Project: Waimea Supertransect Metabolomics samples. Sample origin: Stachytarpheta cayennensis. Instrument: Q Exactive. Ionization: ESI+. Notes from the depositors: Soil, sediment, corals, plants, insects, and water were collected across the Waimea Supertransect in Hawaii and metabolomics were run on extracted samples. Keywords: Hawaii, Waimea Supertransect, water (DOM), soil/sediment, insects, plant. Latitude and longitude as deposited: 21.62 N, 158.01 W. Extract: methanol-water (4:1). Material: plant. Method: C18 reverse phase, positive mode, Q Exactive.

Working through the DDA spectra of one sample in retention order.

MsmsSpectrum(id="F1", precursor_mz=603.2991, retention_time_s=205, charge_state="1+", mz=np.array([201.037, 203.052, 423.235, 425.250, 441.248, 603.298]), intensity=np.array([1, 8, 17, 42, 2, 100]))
C27H48NaO13+; most likely C27H48O13 as [M+Na]+. No structure assigned.
Candidates for C27H48O13 [M+Na]+, with the chance of each: C=CC(C)(CCC=C(C)CCC(OC1OC(CO)C(O)C(O)C1O)C(C)(C)O)OC1OC(CO)C(O)C(O)C1O (in silico) 13%; C=CC(C)(CCC=C(C)CCC(O)C(C)(C)OC1OC(CO)C(O)C(O)C1O)OC1OC(CO)C(O)C(O)C1O (in silico) 5%; none of these 82%
Peak formulas, by exact mass: 603.298: C27H48NaO13+ precursor; 425.250: C21H38NaO7+; 423.235: C21H36NaO7+; 203.052: C6H12NaO6+

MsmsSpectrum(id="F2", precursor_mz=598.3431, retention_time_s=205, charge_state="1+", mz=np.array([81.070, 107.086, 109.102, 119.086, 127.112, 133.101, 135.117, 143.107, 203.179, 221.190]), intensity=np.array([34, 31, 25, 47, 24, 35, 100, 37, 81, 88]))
C27H52NO13+; most likely C27H48O13 as [M+NH4]+. No structure assigned.
Peak formulas, by exact mass: 221.190: C15H25O+; 203.179: C15H23+; 143.107: C8H15O2+; 135.117: C10H15+; 133.101: C10H13+; 127.112: C8H15O+; 119.086: C9H11+; 109.102: C8H13+; 107.086: C8H11+; 81.070: C6H9+

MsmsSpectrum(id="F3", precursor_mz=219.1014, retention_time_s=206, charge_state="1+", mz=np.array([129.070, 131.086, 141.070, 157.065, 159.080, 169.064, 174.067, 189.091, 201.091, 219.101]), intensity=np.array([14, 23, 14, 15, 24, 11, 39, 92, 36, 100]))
The ion is C13H15O3+.
Peak formulas, by exact mass: 219.101: C13H15O3+ precursor; 201.091: C13H13O2+ (loss of H2O); 189.091: C12H13O2+ (loss of CH2O); 174.067: C11H10O2+•; 169.064: C12H9O+ (loss of CH6O2); 159.080: C11H11O+ (loss of C2H4O2); 157.065: C11H9O+ (loss of C2H6O2); 141.070: C11H9+ (loss of C2H6O3); 131.086: C10H11+ (loss of C3H4O3); 129.070: C10H9+ (loss of C3H6O3)

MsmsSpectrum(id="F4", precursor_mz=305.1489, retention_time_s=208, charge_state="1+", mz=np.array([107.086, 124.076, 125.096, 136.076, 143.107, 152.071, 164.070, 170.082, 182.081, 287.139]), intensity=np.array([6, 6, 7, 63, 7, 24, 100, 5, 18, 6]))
The ion is C16H21N2O4+. Likely class: Pyridines and derivatives.
Peak formulas, by exact mass: 287.139: C16H19N2O3+ (loss of H2O); 182.081: C9H12NO3+; 170.082: C8H12NO3+; 164.070: C9H10NO2+; 152.071: C8H10NO2+; 143.107: C8H15O2+; 136.076: C8H10NO+; 125.096: C8H13O+; 124.076: C7H10NO+; 107.086: C8H11+

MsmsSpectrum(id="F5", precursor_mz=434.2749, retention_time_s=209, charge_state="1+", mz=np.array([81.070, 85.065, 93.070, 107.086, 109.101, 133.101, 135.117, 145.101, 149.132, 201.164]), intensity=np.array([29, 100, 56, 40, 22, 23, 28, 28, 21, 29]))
C21H40NO8+; most likely C21H36O8 as [M+NH4]+. No structure assigned.
Peak formulas, by exact mass: 201.164: C15H21+; 149.132: C11H17+; 145.101: C11H13+; 135.117: C10H15+; 133.101: C10H13+; 109.101: C8H13+; 107.086: C8H11+; 93.070: C7H9+; 85.065: C5H9O+; 81.070: C6H9+

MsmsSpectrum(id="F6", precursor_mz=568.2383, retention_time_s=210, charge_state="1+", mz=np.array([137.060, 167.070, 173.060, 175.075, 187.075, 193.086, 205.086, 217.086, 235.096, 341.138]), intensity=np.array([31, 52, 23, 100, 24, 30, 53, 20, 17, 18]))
C27H38NO12+; most likely C27H34O12 as [M+NH4]+. No structure assigned. Likely class: Lignan glycosides.
Candidates for C27H34O12 [M+NH4]+, with the chance of each: Eucommin A, COc1cc(C2OCC3C(c4cc(OC)c(OC5OC(CO)C(O)C(O)C5O)c(OC)c4)OCC23)ccc1O 10%; Isoeucommin A, COc1cc(C2OCC3C(c4cc(OC)c(O)c(OC)c4)OCC23)ccc1OC1OC(CO)C(O)C(O)C1O 9%; none of these 81%
Peak formulas, by exact mass: 341.138: C20H21O5+; 235.096: C13H15O4+; 217.086: C13H13O3+; 205.086: C12H13O3+; 193.086: C11H13O3+; 187.075: C12H11O2+; 175.075: C11H11O2+; 173.060: C11H9O2+; 167.070: C9H11O3+; 137.060: C8H9O2+

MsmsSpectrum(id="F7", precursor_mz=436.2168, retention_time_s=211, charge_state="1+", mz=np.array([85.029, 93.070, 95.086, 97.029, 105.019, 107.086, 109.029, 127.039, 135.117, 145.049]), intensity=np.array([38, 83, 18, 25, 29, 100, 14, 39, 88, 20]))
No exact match. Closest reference: 2-(hydroxymethyl)-6-[4-(hydroxymethyl)-1-propan-2-ylcyclohex-3-en-1-yl]oxyoxane-3,4,5-triol, CC(C)C1(OC2OC(CO)C(O)C(O)C2O)CC=C(CO)CC1 ([M+NH4]+ 350.2173), shifted by +86.0004 (+C3H2O3). Ion C19H34NO10+, neutral C19H30O10. The link is tentative.
Peak formulas, by exact mass: 145.049: C6H9O4+; 135.117: C10H15+; 127.039: C6H7O3+; 107.086: C8H11+; 97.029: C5H5O2+; 95.086: C7H11+; 93.070: C7H9+; 85.029: C4H5O2+

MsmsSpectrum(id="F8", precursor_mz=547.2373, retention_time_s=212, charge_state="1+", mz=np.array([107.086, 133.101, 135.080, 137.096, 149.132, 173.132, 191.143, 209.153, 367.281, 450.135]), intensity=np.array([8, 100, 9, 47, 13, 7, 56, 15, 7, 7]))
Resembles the [M+H]+ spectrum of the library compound (CC1=C(C=CC(C)OC2OC(CO)C(O)C(O)C2OC2OCC(O)(CO)C2O)C(C)(C)CC(=O)C1, m/z 503.2487); the precursor differs by +CO2. That gives C25H38O13 ([M+H]+). Probably a carboxyl group added; the site is not known. The scaffold is a hypothesis.
Peak formulas, by exact mass: 209.153: C13H21O2+; 191.143: C13H19O+; 173.132: C13H17+; 149.132: C11H17+; 137.096: C9H13O+; 135.080: C9H11O+; 133.101: C10H13+; 107.086: C8H11+

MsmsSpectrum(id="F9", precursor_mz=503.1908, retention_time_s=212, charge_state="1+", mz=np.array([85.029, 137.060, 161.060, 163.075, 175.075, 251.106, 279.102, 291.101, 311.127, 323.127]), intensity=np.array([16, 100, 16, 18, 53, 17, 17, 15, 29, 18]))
The ion is C26H31O10+.
Peak formulas, by exact mass: 323.127: C20H19O4+; 311.127: C19H19O4+; 291.101: C19H15O3+; 279.102: C18H15O3+; 251.106: C17H15O2+; 175.075: C11H11O2+; 163.075: C10H11O2+; 161.060: C10H9O2+; 137.060: C8H9O2+; 85.029: C4H5O2+

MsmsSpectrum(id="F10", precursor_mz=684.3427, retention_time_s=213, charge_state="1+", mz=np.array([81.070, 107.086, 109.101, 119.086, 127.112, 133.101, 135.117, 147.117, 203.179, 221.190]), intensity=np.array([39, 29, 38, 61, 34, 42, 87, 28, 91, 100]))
C30H54NO16+; most likely C30H50O16 as [M+NH4]+. No structure assigned.
Peak formulas, by exact mass: 221.190: C15H25O+; 203.179: C15H23+; 147.117: C11H15+; 135.117: C10H15+; 133.101: C10H13+; 127.112: C8H15O+; 119.086: C9H11+; 109.101: C8H13+; 107.086: C8H11+; 81.070: C6H9+

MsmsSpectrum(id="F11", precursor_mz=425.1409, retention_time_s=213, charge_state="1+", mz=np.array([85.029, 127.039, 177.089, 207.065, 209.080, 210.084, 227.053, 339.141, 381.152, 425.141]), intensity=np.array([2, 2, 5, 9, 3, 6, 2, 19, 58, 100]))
C18H26NaO10+; most likely C18H26O10 as [M+Na]+. No structure assigned.
Peak formulas, by exact mass: 425.141: C18H26NaO10+ precursor; 381.152: C17H26NaO8+ (loss of CO2); 339.141: C15H24NaO7+ (loss of C3H2O3); 209.080: C11H13O4+; 207.065: C11H11O4+; 177.089: C9H14NaO2+

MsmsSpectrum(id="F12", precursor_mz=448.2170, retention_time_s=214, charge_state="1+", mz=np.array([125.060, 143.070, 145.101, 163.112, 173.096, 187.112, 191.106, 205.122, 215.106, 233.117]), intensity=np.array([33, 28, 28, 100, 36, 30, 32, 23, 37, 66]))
C20H34NO10+; most likely C20H30O10 as [M+NH4]+. No structure assigned.
Candidates for C20H30O10 [M+NH4]+, with the chance of each: CC(C=CC(=O)O)=CC=CCC(OC1OC(CO)C(O)C(O)C1O)C(C)CC(=O)O 41%; none of these 59%
Peak formulas, by exact mass: 233.117: C14H17O3+; 215.106: C14H15O2+; 205.122: C13H17O2+; 191.106: C12H15O2+; 187.112: C13H15O+; 173.096: C12H13O+; 163.112: C11H15O+; 145.101: C11H13+; 143.070: C7H11O3+; 125.060: C7H9O2+

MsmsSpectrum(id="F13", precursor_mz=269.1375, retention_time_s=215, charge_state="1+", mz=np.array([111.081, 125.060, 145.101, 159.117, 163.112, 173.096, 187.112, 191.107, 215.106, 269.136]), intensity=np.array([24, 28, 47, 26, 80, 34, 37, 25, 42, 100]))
No confident match or formula.

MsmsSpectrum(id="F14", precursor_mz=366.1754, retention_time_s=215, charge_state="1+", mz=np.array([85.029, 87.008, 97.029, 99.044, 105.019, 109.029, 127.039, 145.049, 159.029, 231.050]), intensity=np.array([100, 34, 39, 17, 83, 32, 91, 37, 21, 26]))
C15H28NO9+; most likely C15H24O9 as [M+NH4]+. No structure assigned.
Candidates for C15H24O9 [M+NH4]+, with the chance of each: CCC=CCCOC1OC(COC(=O)CC(=O)O)C(O)C(O)C1O 43%; none of these 57%
Peak formulas, by exact mass: 159.029: C6H7O5+; 145.049: C6H9O4+; 127.039: C6H7O3+; 109.029: C6H5O2+; 105.019: C3H5O4+; 99.044: C5H7O2+; 97.029: C5H5O2+; 87.008: C3H3O3+; 85.029: C4H5O2+

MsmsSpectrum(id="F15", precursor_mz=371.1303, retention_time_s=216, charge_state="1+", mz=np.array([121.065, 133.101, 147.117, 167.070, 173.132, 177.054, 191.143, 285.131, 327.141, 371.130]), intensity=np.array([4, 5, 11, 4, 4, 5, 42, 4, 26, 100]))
C15H24NaO9+; most likely C15H24O9 as [M+Na]+. No structure assigned. This ion alone may not settle the call.
Peak formulas, by exact mass: 371.130: C15H24NaO9+ precursor; 327.141: C14H24NaO7+ (loss of CO2); 285.131: C12H22NaO6+ (loss of C3H2O3); 191.143: C13H19O+; 177.054: C10H9O3+; 173.132: C13H17+; 167.070: C9H11O3+; 147.117: C11H15+; 133.101: C10H13+; 121.065: C8H9O+

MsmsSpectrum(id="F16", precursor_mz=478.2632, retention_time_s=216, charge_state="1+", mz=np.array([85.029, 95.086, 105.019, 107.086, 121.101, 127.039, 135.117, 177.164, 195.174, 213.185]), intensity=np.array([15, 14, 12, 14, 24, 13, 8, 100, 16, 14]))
C22H40NO10+; most likely C22H36O10 as [M+NH4]+. No structure assigned.
Peak formulas, by exact mass: 213.185: C13H25O2+; 195.174: C13H23O+; 177.164: C13H21+; 135.117: C10H15+; 127.039: C6H7O3+; 121.101: C9H13+; 107.086: C8H11+; 105.019: C3H5O4+; 95.086: C7H11+; 85.029: C4H5O2+

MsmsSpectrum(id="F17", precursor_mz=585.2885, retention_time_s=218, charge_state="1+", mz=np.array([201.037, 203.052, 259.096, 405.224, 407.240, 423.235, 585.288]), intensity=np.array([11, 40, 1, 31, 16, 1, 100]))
C27H46NaO12+; most likely C27H46O12 as [M+Na]+. No structure assigned. Likely class: Prenol lipids.
Peak formulas, by exact mass: 585.288: C27H46NaO12+ precursor; 407.240: C21H36NaO6+; 405.224: C21H34NaO6+; 203.052: C6H12NaO6+; 201.037: C6H10NaO6+

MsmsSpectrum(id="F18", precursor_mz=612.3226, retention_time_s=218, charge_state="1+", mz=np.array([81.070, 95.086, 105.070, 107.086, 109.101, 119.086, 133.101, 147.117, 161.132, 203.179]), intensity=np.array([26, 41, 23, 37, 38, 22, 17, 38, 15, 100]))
C27H50NO14+; most likely C27H46O14 as [M+NH4]+. No structure assigned.
Peak formulas, by exact mass: 203.179: C15H23+; 161.132: C12H17+; 147.117: C11H15+; 133.101: C10H13+; 119.086: C9H11+; 109.101: C8H13+; 107.086: C8H11+; 105.070: C8H9+; 95.086: C7H11+; 81.070: C6H9+

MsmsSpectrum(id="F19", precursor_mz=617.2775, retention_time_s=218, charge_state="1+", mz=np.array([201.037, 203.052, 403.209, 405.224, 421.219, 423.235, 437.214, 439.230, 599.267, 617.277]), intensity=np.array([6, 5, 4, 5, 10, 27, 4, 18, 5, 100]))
C27H46NaO14+; most likely C27H46O14 as [M+Na]+. No structure assigned.
Peak formulas, by exact mass: 617.277: C27H46NaO14+ precursor; 599.267: C27H44NaO13+ (loss of H2O); 439.230: C21H36NaO8+; 437.214: C21H34NaO8+; 423.235: C21H36NaO7+; 421.219: C21H34NaO7+; 405.224: C21H34NaO6+; 403.209: C21H32NaO6+; 203.052: C6H12NaO6+; 201.037: C6H10NaO6+

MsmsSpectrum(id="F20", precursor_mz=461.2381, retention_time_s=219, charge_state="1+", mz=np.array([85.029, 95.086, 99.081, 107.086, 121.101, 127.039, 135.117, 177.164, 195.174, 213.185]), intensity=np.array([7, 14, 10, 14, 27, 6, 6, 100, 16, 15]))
The ion is C22H37O10+.
Peak formulas, by exact mass: 213.185: C13H25O2+; 195.174: C13H23O+; 177.164: C13H21+; 135.117: C10H15+; 127.039: C6H7O3+; 121.101: C9H13+; 107.086: C8H11+; 99.081: C6H11O+; 95.086: C7H11+; 85.029: C4H5O2+

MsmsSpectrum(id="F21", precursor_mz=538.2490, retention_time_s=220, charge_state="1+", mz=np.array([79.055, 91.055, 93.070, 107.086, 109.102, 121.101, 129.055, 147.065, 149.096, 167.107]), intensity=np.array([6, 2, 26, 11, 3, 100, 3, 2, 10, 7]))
C23H40NO13+; most likely C23H36O13 as [M+NH4]+. No structure assigned.
Peak formulas, by exact mass: 167.107: C10H15O2+; 149.096: C10H13O+; 121.101: C9H13+; 107.086: C8H11+; 93.070: C7H9+; 79.055: C6H7+

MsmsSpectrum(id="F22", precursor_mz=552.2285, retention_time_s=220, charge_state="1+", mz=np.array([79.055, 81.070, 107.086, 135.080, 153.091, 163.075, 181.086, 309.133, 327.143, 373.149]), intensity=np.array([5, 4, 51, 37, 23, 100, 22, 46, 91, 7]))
C23H38NO14+; most likely C23H34O14 as [M+NH4]+. No structure assigned.
Peak formulas, by exact mass: 373.149: C17H25O9+; 327.143: C16H23O7+; 309.133: C16H21O6+; 181.086: C10H13O3+; 163.075: C10H11O2+; 153.091: C9H13O2+; 135.080: C9H11O+; 107.086: C8H11+; 81.070: C6H9+; 79.055: C6H7+

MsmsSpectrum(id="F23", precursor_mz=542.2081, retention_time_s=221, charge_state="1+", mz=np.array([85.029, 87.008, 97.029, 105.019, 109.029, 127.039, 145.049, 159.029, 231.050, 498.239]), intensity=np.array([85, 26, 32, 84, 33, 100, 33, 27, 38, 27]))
C21H36NO15+; most likely C21H32O15 as [M+NH4]+. No structure assigned.
Peak formulas, by exact mass: 231.050: C9H11O7+; 159.029: C6H7O5+; 145.049: C6H9O4+; 127.039: C6H7O3+; 109.029: C6H5O2+; 105.019: C3H5O4+; 97.029: C5H5O2+; 87.008: C3H3O3+; 85.029: C4H5O2+

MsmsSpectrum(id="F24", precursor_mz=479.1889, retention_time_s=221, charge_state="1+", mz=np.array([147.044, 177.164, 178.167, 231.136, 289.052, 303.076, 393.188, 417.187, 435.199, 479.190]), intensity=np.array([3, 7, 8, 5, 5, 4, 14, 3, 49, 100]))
C22H32NaO10+; most likely C22H32O10 as [M+Na]+. No structure assigned.
Peak formulas, by exact mass: 479.190: C22H32NaO10+ precursor; 435.199: C21H32NaO8+ (loss of CO2); 393.188: C19H30NaO7+ (loss of C3H2O3); 231.136: C13H20NaO2+; 177.164: C13H21+; 147.044: C9H7O2+

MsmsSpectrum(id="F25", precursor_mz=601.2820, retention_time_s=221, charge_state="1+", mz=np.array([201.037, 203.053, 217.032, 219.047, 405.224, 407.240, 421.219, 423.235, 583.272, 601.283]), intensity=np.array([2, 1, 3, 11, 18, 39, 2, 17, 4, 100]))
C27H46NaO13+; most likely C27H46O13 as [M+Na]+. No structure assigned.
Peak formulas, by exact mass: 601.283: C27H46NaO13+ precursor; 583.272: C27H44NaO12+ (loss of H2O); 423.235: C21H36NaO7+; 421.219: C21H34NaO7+; 407.240: C21H36NaO6+; 405.224: C21H34NaO6+; 219.047: C6H12NaO7+; 217.032: C6H10NaO7+; 201.037: C6H10NaO6+

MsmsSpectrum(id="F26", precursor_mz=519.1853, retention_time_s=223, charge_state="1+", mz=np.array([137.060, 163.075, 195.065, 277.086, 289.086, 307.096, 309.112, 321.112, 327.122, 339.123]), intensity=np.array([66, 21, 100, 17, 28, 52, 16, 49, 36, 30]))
Best ion formula, uncertain: C26H31O11+.
Peak formulas, by exact mass: 339.123: C20H19O5+; 327.122: C19H19O5+; 321.112: C20H17O4+; 309.112: C19H17O4+; 307.096: C19H15O4+; 277.086: C18H13O3+; 195.065: C10H11O4+; 163.075: C10H11O2+; 137.060: C8H9O2+

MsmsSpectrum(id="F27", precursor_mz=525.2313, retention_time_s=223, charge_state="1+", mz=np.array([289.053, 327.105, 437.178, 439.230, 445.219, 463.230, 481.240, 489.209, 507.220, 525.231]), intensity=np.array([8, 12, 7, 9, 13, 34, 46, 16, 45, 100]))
C24H38NaO11+; most likely C24H38O11 as [M+Na]+. No structure assigned.
Peak formulas, by exact mass: 525.231: C24H38NaO11+ precursor; 507.220: C24H36NaO10+ (loss of H2O); 481.240: C23H38NaO9+ (loss of CO2); 463.230: C23H36NaO8+ (loss of CH2O3); 445.219: C23H34NaO7+ (loss of CH4O4); 439.230: C21H36NaO8+ (loss of C3H2O3); 437.178: C20H30NaO9+ (loss of C4H8O2); 327.105: C13H20NaO8+; 289.053: C9H14NaO9+

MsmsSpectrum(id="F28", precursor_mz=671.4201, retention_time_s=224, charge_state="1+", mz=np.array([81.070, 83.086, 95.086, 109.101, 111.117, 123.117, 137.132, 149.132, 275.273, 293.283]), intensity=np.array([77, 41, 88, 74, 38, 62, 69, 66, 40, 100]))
C32H63O14+; most likely C32H62O14 as [M+H]+. No structure assigned.
Peak formulas, by exact mass: 293.283: C20H37O+; 275.273: C20H35+; 149.132: C11H17+; 137.132: C10H17+; 123.117: C9H15+; 111.117: C8H15+; 109.101: C8H13+; 95.086: C7H11+; 83.086: C6H11+; 81.070: C6H9+

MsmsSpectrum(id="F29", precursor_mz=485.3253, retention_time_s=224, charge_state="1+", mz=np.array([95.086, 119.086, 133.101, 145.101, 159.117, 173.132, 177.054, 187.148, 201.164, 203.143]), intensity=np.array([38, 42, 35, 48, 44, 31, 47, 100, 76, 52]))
Level 3: related to the [M+H]+ ion of ilexgeninA, CC1CCC2(C(=O)O)CCC3(C)C(=CCC4C5(C)CCC(O)C(C)(C(=O)O)C5CCC43C)C2C1(C)O, with -H2O (-18.0106 Da). Ion formula C30H45O5+. Most simply water lost: an anhydro form, or an in-source dehydration ion of the same compound, position undetermined. The link is tentative.
Peak formulas, by exact mass: 203.143: C14H19O+; 201.164: C15H21+; 187.148: C14H19+; 173.132: C13H17+; 159.117: C12H15+; 145.101: C11H13+; 133.101: C10H13+; 119.086: C9H11+; 95.086: C7H11+

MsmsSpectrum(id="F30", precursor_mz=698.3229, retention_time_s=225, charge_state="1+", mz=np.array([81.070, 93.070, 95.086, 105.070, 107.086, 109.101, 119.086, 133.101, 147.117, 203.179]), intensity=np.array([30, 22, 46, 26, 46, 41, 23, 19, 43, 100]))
C30H52NO17+; most likely C30H48O17 as [M+NH4]+. No structure assigned.
Peak formulas, by exact mass: 203.179: C15H23+; 147.117: C11H15+; 133.101: C10H13+; 119.086: C9H11+; 109.101: C8H13+; 107.086: C8H11+; 105.070: C8H9+; 95.086: C7H11+; 93.070: C7H9+; 81.070: C6H9+

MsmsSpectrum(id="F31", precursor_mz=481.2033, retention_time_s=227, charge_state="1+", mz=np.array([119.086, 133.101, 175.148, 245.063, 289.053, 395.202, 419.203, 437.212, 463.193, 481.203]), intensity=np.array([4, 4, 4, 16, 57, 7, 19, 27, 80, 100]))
C22H34NaO10+; most likely C22H34O10 as [M+Na]+. No structure assigned.
Candidates for C22H34O10 [M+Na]+, with the chance of each: CC1=CC(O)CC(C)(C)C1C=CC(C)OC1OC(COC(=O)CC(=O)O)C(O)C(O)C1O (in silico) 10%; CC1=C(C=CC(C)O)C(C)(C)CC(OC2OC(COC(=O)CC(=O)O)C(O)C(O)C2O)C1 (in silico) 4%; none of these 86%
Peak formulas, by exact mass: 481.203: C22H34NaO10+ precursor; 463.193: C22H32NaO9+ (loss of H2O); 419.203: C21H32NaO7+ (loss of CH2O3); 289.053: C9H14NaO9+; 245.063: C8H14NaO7+; 175.148: C13H19+; 133.101: C10H13+; 119.086: C9H11+

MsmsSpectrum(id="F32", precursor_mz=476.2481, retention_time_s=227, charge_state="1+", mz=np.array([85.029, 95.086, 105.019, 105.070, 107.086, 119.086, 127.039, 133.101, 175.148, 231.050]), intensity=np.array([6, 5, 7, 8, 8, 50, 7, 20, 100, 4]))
C22H38NO10+; most likely C22H34O10 as [M+NH4]+. No structure assigned. Likely class: Prenol lipids.
Peak formulas, by exact mass: 231.050: C9H11O7+; 175.148: C13H19+; 133.101: C10H13+; 127.039: C6H7O3+; 119.086: C9H11+; 107.086: C8H11+; 105.070: C8H9+; 105.019: C3H5O4+; 95.086: C7H11+; 85.029: C4H5O2+

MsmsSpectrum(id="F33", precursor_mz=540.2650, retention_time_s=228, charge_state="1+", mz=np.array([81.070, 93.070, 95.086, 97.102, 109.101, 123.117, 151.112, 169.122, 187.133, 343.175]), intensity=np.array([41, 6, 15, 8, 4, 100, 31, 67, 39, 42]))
C23H42NO13+; most likely C23H38O13 as [M+NH4]+. No structure assigned.
Peak formulas, by exact mass: 343.175: C17H27O7+; 187.133: C10H19O3+; 169.122: C10H17O2+; 151.112: C10H15O+; 123.117: C9H15+; 109.101: C8H13+; 97.102: C7H13+; 95.086: C7H11+; 93.070: C7H9+; 81.070: C6H9+

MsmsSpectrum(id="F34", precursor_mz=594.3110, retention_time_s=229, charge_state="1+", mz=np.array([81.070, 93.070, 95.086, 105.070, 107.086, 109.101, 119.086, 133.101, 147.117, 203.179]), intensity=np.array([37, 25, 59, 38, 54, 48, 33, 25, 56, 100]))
C27H48NO13+; most likely C27H44O13 as [M+NH4]+. No structure assigned.
Peak formulas, by exact mass: 203.179: C15H23+; 147.117: C11H15+; 133.101: C10H13+; 119.086: C9H11+; 109.101: C8H13+; 107.086: C8H11+; 105.070: C8H9+; 95.086: C7H11+; 93.070: C7H9+; 81.070: C6H9+

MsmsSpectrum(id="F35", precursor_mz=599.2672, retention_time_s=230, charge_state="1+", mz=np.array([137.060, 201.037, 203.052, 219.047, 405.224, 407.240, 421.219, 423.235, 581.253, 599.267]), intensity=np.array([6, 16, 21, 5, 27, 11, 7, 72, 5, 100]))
C27H44NaO13+; most likely C27H44O13 as [M+Na]+. No structure assigned.
Peak formulas, by exact mass: 599.267: C27H44NaO13+ precursor; 423.235: C21H36NaO7+; 421.219: C21H34NaO7+; 407.240: C21H36NaO6+; 405.224: C21H34NaO6+; 219.047: C6H12NaO7+; 203.052: C6H12NaO6+; 201.037: C6H10NaO6+; 137.060: C8H9O2+

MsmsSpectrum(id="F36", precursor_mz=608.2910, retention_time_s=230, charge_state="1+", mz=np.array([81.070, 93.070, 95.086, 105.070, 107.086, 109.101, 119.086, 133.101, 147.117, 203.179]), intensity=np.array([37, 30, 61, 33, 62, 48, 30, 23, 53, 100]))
C27H46NO14+; most likely C27H42O14 as [M+NH4]+. No structure assigned.
Peak formulas, by exact mass: 203.179: C15H23+; 147.117: C11H15+; 133.101: C10H13+; 119.086: C9H11+; 109.101: C8H13+; 107.086: C8H11+; 105.070: C8H9+; 95.086: C7H11+; 93.070: C7H9+; 81.070: C6H9+

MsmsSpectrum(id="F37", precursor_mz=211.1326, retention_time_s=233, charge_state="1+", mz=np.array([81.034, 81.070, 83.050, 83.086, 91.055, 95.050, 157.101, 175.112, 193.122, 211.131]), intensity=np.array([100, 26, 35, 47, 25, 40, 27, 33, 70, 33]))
The ion is C12H19O3+.
Peak formulas, by exact mass: 211.131: C12H19O3+ precursor; 193.122: C12H17O2+ (loss of H2O); 175.112: C12H15O+ (loss of 2 H2O); 157.101: C12H13+ (loss of 3 H2O); 95.050: C6H7O+; 91.055: C7H7+; 83.086: C6H11+; 83.050: C5H7O+; 81.070: C6H9+; 81.034: C5H5O+

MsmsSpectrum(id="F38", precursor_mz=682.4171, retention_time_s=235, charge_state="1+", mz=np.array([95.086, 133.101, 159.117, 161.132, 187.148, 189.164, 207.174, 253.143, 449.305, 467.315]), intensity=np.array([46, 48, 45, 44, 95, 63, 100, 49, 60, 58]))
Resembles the [M+NH4]+ spectrum of Pedunculoside (CC1CCC2(C(=O)OC3OC(CO)C(O)C(O)C3O)CCC3(C)C(=CCC4C5(C)CCC(O)C(C)(CO)C5CCC43C)C2C1(C)O, m/z 668.4368); the precursor differs by +O -H2. Formula C36H56O11, [M+NH4]+. The link is tentative.
Peak formulas, by exact mass: 207.174: C14H23O+; 189.164: C14H21+; 187.148: C14H19+; 161.132: C12H17+; 159.117: C12H15+; 133.101: C10H13+; 95.086: C7H11+
